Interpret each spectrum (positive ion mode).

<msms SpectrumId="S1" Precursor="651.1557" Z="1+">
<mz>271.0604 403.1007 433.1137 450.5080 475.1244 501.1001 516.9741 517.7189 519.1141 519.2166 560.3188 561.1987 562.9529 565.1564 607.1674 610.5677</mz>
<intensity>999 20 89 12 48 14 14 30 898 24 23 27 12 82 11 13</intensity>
<assignment>"C15H11O5+" "" "C21H21O10+" "" "C23H23O11+" "" "" "" "C24H23O13+" "" "" "" "" "C26H29O14+" "" ""</assignment>
</msms>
C29H31O17+; most likely C29H30O17 as [M+H]+. No structure assigned. RT 3510 s. Energy setting: 35.

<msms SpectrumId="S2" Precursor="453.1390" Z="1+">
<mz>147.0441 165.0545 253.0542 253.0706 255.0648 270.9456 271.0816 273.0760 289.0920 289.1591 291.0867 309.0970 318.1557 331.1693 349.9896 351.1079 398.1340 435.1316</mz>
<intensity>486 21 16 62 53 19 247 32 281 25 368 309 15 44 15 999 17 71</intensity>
<assignment>"C9H7O2+" "" "" "C12H13O6+" "C15H11O4+" "" "C12H15O7+" "" "C12H17O8+" "" "C15H15O6+" "C15H17O7+" "" "" "" "C17H19O8+" "" ""</assignment>
</msms>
Ion formula C21H25O11+; adduct and structure open. RT 3522 s. Energy setting: 35.

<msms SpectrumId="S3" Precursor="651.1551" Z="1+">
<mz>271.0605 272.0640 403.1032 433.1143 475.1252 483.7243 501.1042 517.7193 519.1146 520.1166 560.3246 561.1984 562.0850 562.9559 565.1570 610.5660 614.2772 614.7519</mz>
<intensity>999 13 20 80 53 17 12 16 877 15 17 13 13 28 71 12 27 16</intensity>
<assignment>"C15H11O5+" "" "" "C21H21O10+" "C23H23O11+" "" "" "" "C24H23O13+" "" "" "" "" "" "C26H29O14+" "" "" ""</assignment>
</msms>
C29H31O17+; most likely C29H30O17 as [M+H]+. No structure assigned. RT 3543 s. Energy setting: 35.

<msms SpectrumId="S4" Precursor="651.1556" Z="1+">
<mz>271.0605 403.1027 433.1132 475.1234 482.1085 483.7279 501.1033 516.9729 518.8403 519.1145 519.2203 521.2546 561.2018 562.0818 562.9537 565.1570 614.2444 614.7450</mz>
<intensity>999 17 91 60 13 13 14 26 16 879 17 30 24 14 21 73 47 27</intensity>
<assignment>"C15H11O5+" "" "C21H21O10+" "C23H23O11+" "" "" "" "" "" "C24H23O13+" "" "" "" "" "" "C26H29O14+" "" ""</assignment>
</msms>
C29H31O17+; most likely C29H30O17 as [M+H]+. No structure assigned. RT 3561 s. Energy setting: 35.

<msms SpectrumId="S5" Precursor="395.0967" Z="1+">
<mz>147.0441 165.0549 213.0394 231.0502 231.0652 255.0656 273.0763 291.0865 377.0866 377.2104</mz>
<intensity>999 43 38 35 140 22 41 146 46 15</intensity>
<assignment>"C9H7O2+" "C9H9O3+" "" "" "C13H11O4+" "" "C15H13O5+" "C15H15O6+" "C18H17O9+" ""</assignment>
</msms>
Ion formula C18H19O10+; adduct and structure open. Likely class: Cinnamic acids and derivatives. RT 3565 s. Energy setting: 35.

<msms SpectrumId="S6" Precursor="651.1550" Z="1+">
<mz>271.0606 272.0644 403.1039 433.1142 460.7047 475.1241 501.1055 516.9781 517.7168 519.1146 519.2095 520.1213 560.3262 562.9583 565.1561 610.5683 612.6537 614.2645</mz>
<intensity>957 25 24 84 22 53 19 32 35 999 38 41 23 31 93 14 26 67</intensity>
<assignment>"C15H11O5+" "" "" "C21H21O10+" "" "C23H23O11+" "" "" "" "C24H23O13+" "" "" "" "" "C26H29O14+" "" "" ""</assignment>
</msms>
C29H31O17+; most likely C29H30O17 as [M+H]+. No structure assigned. RT 3700 s. Energy setting: 35.

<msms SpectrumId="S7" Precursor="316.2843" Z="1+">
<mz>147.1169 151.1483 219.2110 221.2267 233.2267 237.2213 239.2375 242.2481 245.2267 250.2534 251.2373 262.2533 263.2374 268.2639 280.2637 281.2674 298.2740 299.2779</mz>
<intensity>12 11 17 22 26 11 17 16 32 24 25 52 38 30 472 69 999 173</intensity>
<assignment>"" "" "" "" "" "" "" "" "" "" "" "C18H32N+" "" "" "C18H34NO+" "" "C18H36NO2+" ""</assignment>
</msms>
C18H38NO3+; most likely C18H37NO3 as [M+H]+. No structure assigned. RT 3872 s. Energy setting: 35.

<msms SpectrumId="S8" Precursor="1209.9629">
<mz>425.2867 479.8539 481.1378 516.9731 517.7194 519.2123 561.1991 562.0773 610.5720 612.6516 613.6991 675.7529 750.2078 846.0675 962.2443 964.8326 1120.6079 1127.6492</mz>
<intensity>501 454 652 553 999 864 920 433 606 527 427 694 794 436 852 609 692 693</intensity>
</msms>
Unassigned. RT 4100 s. Energy setting: 35.

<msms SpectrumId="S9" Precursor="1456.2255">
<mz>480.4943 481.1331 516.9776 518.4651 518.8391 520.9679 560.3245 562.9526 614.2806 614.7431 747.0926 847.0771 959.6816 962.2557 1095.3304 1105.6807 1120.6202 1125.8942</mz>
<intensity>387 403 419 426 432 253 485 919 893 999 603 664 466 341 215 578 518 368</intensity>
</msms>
Unassigned. RT 4245 s. Energy setting: 35.

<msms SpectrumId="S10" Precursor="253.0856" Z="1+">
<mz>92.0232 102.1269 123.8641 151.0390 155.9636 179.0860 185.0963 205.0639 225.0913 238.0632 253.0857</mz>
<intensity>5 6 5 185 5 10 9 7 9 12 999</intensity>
<assignment>"" "" "" "C8H7O3+" "" "C14H11+" "" "" "C15H13O2+" "" "C16H13O3+ precursor"</assignment>
</msms>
Ion formula C16H13O3+; adduct and structure open. RT 4480 s. Energy setting: 35.

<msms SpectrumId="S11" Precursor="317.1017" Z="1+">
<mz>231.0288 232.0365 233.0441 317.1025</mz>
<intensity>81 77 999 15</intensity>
<assignment>"C12H7O5+" "" "C12H9O5+" "C17H17O6+ precursor"</assignment>
</msms>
Ion formula C17H17O6+; adduct and structure open. Likely class: Coumarins and derivatives. RT 4487 s. Energy setting: 35.

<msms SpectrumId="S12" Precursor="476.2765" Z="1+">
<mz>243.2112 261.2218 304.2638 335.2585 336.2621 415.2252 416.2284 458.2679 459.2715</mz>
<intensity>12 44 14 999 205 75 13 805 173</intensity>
<assignment>"" "C18H29O+" "" "C21H35O3+" "" "C21H36O6P+" "" "C23H41NO6P+" ""</assignment>
</msms>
[M+H]+ of LPE 18:3, C23H42NO7P (rule-based lipid annotation). RT 4489 s. Energy setting: 35.

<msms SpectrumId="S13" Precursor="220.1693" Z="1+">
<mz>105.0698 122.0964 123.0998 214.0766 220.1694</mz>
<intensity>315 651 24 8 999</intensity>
<assignment>"C8H9+" "C8H12N+" "" "" "C14H22NO+ precursor"</assignment>
</msms>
C14H22NO+; most likely C14H21NO as [M+H]+. No structure assigned. Likely class: Fatty Acyls. RT 4563 s. Energy setting: 35.
Ranked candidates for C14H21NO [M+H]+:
13% 3-methyl-N-(2-phenylethyl)pentanamide, CCC(C)CC(=O)NCCc1ccccc1
9% Phenylethylamide 219.2, CCCCCC(=O)NCCc1ccccc1
78% not listed

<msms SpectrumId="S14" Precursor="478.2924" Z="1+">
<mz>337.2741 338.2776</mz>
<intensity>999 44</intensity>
<assignment>"C21H37O3+" ""</assignment>
</msms>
Ion formula C23H45NO7P+; adduct and structure open. Likely class: Glycerophospholipids. RT 4714 s. Energy setting: 35.

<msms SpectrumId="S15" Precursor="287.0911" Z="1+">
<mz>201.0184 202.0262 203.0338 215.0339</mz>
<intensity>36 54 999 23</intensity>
<assignment>"" "" "C11H7O4+" ""</assignment>
</msms>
C16H15O5+; most likely C16H14O5 as [M+H]+. No structure assigned. RT 4818 s. Energy setting: 35.
Ranked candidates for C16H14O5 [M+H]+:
9% Pabulenol, C=C(C)C(O)COc1c2ccoc2cc2oc(=O)ccc12
9% Oxypeucedanin, CC1(C)OC1COc1c2ccoc2cc2oc(=O)ccc12
82% not listed

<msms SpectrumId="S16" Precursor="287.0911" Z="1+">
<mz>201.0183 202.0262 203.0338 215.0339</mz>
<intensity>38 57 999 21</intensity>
<assignment>"" "" "C11H7O4+" ""</assignment>
</msms>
C16H15O5+; most likely C16H14O5 as [M+H]+. No structure assigned. Likely class: Coumarins and derivatives. RT 4877 s. Energy setting: 35.
Ranked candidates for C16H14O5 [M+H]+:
9% Pabulenol, C=C(C)C(O)COc1c2ccoc2cc2oc(=O)ccc12
9% Oxypeucedanin, CC1(C)OC1COc1c2ccoc2cc2oc(=O)ccc12
82% not listed

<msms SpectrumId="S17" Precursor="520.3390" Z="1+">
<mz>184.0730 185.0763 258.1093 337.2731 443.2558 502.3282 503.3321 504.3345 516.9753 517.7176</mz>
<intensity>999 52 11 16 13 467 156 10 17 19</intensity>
<assignment>"C5H15NO4P+" "" "" "" "" "C26H49NO6P+" "" "" "" ""</assignment>
</msms>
C26H51NO7P+; most likely C26H50NO7P as [M+H]+. No structure assigned. Likely class: Glycerophospholipids. RT 4972 s. Energy setting: 35.

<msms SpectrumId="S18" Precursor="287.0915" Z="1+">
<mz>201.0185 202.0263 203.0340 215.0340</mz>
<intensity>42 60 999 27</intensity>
<assignment>"" "" "C11H7O4+" ""</assignment>
</msms>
C16H15O5+; most likely C16H14O5 as [M+H]+. No structure assigned. Likely class: Coumarins and derivatives. RT 5078 s. Energy setting: 35.
Ranked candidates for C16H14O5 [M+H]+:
9% Pabulenol, C=C(C)C(O)COc1c2ccoc2cc2oc(=O)ccc12
9% Oxypeucedanin, CC1(C)OC1COc1c2ccoc2cc2oc(=O)ccc12
82% not listed

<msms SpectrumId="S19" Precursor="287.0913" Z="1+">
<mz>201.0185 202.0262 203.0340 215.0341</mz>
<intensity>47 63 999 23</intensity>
<assignment>"" "" "C11H7O4+" ""</assignment>
</msms>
C16H15O5+; most likely C16H14O5 as [M+H]+. No structure assigned. Likely class: Coumarins and derivatives. RT 5136 s. Energy setting: 35.
Ranked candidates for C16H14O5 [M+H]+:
9% Pabulenol, C=C(C)C(O)COc1c2ccoc2cc2oc(=O)ccc12
9% Oxypeucedanin, CC1(C)OC1COc1c2ccoc2cc2oc(=O)ccc12
82% not listed

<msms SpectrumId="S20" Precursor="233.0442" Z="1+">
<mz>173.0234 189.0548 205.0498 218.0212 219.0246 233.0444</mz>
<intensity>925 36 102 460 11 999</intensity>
<assignment>"" "" "C11H9O4+" "C11H6O5+•" "" "C12H9O5+ precursor"</assignment>
</msms>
Ion formula C12H9O5+; adduct and structure open. Likely class: Coumarins and derivatives. RT 5168 s. Energy setting: 35.

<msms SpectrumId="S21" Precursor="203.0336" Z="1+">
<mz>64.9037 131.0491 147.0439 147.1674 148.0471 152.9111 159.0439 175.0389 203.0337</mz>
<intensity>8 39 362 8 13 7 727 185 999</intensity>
<assignment>"" "C9H7O+" "C9H7O2+" "" "" "" "C10H7O2+" "C10H7O3+" "C11H7O4+ precursor"</assignment>
</msms>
C11H7O4+; most likely C11H6O4 as [M+H]+. No structure assigned. Likely class: Coumarins and derivatives. RT 5221 s. Energy setting: 35.
Ranked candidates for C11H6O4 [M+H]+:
10% Bergaptol, O=c1ccc2c(O)c3ccoc3cc2o1
9% Isobergaptol, O=c1ccc2c(O)cc3occc3c2o1
7% O=c1ccc2cc3c(cc2o1)OC1OC31
3% Heratomol, O=c1ccc2cc(O)c3occc3c2o1
71% not listed

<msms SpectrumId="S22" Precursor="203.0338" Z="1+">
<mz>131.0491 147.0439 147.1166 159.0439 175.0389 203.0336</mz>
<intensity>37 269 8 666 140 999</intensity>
<assignment>"C9H7O+" "C9H7O2+" "" "C10H7O2+" "C10H7O3+" "C11H7O4+ precursor"</assignment>
</msms>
Ion formula C11H7O4+; adduct and structure open. Likely class: Coumarins and derivatives. RT 5255 s. Energy setting: 35.

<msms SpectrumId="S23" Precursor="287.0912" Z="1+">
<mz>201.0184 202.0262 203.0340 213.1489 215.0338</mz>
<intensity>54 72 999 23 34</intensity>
<assignment>"" "" "C11H7O4+" "" ""</assignment>
</msms>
C16H15O5+; most likely C16H14O5 as [M+H]+. No structure assigned. Likely class: Coumarins and derivatives. RT 5282 s. Energy setting: 35.
Ranked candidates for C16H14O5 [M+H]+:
9% Pabulenol, C=C(C)C(O)COc1c2ccoc2cc2oc(=O)ccc12
9% Oxypeucedanin, CC1(C)OC1COc1c2ccoc2cc2oc(=O)ccc12
82% not listed

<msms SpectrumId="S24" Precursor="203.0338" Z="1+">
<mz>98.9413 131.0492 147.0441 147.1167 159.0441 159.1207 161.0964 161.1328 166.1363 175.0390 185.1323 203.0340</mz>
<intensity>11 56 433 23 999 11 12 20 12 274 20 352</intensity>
<assignment>"" "C9H7O+" "C9H7O2+" "" "C10H7O2+" "" "" "" "" "C10H7O3+" "" "C11H7O4+ precursor"</assignment>
</msms>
C11H7O4+; most likely C11H6O4 as [M+H]+. No structure assigned. Likely class: Coumarins and derivatives. RT 5308 s. Energy setting: 35.
Ranked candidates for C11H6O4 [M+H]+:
10% Bergaptol, O=c1ccc2c(O)c3ccoc3cc2o1
9% Isobergaptol, O=c1ccc2c(O)cc3occc3c2o1
7% O=c1ccc2cc3c(cc2o1)OC1OC31
3% Heratomol, O=c1ccc2cc(O)c3occc3c2o1
71% not listed

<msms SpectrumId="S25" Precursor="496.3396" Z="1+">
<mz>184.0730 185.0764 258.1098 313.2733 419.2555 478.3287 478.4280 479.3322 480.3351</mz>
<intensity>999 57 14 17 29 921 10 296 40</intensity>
<assignment>"C5H15NO4P+" "" "" "" "" "C24H49NO6P+" "" "" ""</assignment>
</msms>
Ion formula C24H51NO7P+; adduct and structure open. Likely class: Glycerophospholipids. RT 5342 s. Energy setting: 35.

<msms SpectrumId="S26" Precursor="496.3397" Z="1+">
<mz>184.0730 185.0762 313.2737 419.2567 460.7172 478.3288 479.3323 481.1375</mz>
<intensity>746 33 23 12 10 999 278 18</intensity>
<assignment>"C5H15NO4P+" "" "" "" "" "C24H49NO6P+" "" ""</assignment>
</msms>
Ion formula C24H51NO7P+; adduct and structure open. Likely class: Glycerophospholipids. RT 5394 s. Energy setting: 35.

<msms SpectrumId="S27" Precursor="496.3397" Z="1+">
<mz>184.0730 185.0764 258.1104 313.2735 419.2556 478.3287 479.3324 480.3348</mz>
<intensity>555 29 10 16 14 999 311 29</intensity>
<assignment>"C5H15NO4P+" "" "" "" "" "C24H49NO6P+" "" ""</assignment>
</msms>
Ion formula C24H51NO7P+; adduct and structure open. RT 5396 s. Energy setting: 35.

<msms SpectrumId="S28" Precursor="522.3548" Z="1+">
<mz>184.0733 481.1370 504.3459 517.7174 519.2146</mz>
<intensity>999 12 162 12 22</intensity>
<assignment>"C5H15NO4P+" "" "C26H51NO6P+" "" ""</assignment>
</msms>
Ion formula C26H53NO7P+; adduct and structure open. Likely class: Glycerophospholipids. RT 5399 s. Energy setting: 35.

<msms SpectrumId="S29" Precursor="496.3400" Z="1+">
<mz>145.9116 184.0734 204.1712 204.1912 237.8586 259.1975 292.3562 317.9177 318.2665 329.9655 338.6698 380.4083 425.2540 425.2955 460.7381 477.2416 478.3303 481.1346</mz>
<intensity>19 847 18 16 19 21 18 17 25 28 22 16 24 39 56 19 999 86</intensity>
<assignment>"" "C5H15NO4P+" "" "" "" "" "" "" "" "" "" "" "" "" "" "" "C24H49NO6P+" ""</assignment>
</msms>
Ion formula C24H51NO7P+; adduct and structure open. RT 5448 s. Energy setting: 35.

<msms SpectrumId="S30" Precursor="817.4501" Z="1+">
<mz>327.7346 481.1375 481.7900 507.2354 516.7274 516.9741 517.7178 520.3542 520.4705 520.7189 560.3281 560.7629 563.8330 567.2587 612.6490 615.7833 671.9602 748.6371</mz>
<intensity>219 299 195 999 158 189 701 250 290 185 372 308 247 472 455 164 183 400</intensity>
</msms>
Unknown. RT 5846 s. Energy setting: 35.

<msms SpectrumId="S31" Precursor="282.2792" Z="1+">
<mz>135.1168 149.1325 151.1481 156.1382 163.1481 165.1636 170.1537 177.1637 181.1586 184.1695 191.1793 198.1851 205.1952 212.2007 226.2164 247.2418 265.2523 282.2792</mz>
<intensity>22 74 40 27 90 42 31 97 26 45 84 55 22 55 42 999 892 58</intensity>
<assignment>"" "C11H17+" "" "" "" "C12H21+" "" "" "" "C11H22NO+" "" "C12H24NO+" "" "C13H26NO+" "C14H28NO+" "C18H31+" "C18H33O+" "C18H36NO+ precursor"</assignment>
</msms>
Ion formula C18H36NO+; adduct and structure open. RT 6293 s. Energy setting: 35.

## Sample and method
Listed for the study as a whole: Petroselinum crispum, blank sample
MS platform: LTQ-FT (Thermo Fisher Scientific)
Sample: organism: Petroselinum crispum; treatment: cultivation shelf grown; cultivar: Paramount
Study: LC-MS analysis of parsley
